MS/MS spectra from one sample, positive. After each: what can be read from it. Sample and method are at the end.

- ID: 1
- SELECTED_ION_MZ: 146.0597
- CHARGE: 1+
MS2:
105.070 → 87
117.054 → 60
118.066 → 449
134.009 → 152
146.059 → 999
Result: The ion is C9H8NO+. May be an in-source fragment. It comes off at 1.4 min.

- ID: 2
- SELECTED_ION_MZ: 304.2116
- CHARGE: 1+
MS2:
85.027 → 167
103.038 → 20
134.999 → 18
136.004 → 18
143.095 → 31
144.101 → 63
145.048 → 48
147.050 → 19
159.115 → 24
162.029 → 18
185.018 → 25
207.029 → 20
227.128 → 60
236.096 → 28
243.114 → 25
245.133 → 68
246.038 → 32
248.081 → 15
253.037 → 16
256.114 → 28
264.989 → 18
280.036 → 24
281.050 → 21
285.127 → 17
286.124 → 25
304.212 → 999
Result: Fragments are those of a acylcarnitine. Mass fits CAR 8:0;O, C15H29NO5, as [M+H]+. It comes off at 2.6 min.

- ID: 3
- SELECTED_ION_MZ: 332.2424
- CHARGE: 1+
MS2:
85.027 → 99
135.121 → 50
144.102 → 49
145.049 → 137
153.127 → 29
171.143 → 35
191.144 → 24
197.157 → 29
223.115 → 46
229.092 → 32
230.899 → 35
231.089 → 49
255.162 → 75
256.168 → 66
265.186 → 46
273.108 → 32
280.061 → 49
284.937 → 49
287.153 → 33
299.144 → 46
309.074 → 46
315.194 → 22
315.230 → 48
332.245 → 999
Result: Peaks explained: 153.127 C10H17O+, 145.049 C6H9O4+, 144.102 C7H14NO2+, 85.027 C4H5O2+. Lipid: CAR 10:0;O (C17H33NO5, [M+H]+). It comes off at 3.1 min.

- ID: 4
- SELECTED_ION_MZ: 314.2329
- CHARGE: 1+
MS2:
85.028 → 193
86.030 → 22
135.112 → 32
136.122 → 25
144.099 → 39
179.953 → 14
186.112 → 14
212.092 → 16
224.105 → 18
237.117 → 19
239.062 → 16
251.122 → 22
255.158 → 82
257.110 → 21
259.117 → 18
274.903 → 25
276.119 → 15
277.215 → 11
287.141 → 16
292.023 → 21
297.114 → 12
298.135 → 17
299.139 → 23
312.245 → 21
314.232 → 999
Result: The ion is C17H32NO4+. Likely class: Fatty Acyls. It comes off at 3.3 min.

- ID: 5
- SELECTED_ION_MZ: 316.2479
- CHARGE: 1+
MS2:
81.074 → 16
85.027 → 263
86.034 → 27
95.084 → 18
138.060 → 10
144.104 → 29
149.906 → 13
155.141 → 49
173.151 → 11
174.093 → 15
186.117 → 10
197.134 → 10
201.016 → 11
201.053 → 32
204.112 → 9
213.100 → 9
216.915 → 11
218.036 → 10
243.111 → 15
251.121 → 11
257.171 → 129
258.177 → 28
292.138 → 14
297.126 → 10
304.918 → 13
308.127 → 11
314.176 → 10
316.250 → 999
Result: The ion is C17H34NO4+. Likely class: Fatty Acyls. It comes off at 3.5 min.

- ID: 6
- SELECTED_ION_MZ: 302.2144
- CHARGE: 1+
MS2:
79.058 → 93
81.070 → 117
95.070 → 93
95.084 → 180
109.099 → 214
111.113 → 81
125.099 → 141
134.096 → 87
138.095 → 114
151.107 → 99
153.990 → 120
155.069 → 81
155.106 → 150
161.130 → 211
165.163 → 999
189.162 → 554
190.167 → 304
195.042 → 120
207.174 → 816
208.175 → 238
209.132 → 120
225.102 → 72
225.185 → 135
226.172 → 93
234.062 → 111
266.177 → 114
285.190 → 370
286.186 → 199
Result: The ion is C16H32NO2S+. It comes off at 3.7 min.

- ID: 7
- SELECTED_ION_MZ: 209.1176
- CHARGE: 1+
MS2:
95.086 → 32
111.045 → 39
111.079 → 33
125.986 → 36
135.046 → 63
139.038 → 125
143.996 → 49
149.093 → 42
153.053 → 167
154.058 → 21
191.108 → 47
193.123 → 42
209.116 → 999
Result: The ion is C12H17O3+. It comes off at 3.8 min.

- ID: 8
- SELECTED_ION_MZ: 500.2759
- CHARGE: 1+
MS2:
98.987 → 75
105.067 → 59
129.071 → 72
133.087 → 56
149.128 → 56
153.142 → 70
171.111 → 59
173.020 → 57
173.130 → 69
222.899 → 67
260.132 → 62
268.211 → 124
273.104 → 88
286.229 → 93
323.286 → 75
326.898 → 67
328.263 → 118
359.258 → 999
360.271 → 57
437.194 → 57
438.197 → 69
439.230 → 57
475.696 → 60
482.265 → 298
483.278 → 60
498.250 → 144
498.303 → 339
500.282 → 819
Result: Level 3: LPE 20:5 | C25H42NO7P | [M+H]+. It comes off at 4.1 min.

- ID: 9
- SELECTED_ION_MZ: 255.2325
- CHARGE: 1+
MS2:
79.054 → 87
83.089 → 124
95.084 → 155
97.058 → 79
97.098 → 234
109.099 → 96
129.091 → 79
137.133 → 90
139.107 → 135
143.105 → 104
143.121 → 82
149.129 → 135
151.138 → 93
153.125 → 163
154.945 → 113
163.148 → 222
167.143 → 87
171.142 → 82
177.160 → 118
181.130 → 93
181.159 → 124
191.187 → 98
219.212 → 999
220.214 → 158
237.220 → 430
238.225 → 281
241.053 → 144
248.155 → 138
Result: Assigned ions: 237.220 C16H29O+, 219.212 C16H27+, 153.125 C10H17O+. The ion is C16H31O2+. It comes off at 4.3 min.

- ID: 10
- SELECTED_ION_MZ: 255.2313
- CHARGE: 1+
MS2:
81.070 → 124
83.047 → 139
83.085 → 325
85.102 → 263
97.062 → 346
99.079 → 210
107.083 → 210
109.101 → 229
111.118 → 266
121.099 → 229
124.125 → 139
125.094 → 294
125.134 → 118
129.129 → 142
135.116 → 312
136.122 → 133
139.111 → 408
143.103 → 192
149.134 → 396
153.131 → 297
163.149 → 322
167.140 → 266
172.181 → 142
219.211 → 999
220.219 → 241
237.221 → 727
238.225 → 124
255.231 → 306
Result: The ion is C16H31O2+. It comes off at 5.1 min.

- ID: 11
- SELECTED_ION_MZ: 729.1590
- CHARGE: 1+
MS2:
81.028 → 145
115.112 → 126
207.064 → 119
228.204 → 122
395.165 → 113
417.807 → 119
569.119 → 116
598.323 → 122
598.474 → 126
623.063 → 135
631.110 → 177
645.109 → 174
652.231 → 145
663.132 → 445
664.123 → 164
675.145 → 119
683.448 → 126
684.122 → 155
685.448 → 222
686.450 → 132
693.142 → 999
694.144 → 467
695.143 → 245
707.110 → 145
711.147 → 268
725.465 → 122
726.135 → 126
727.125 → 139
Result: Formula C27H31F3N2O18 ([M+H]+), rings plus double bonds: 12. No structure assigned. It comes off at 5.8 min.

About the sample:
Organism: Homo sapiens
Mass spectrometer: maXis
Project: DrugMetabolism
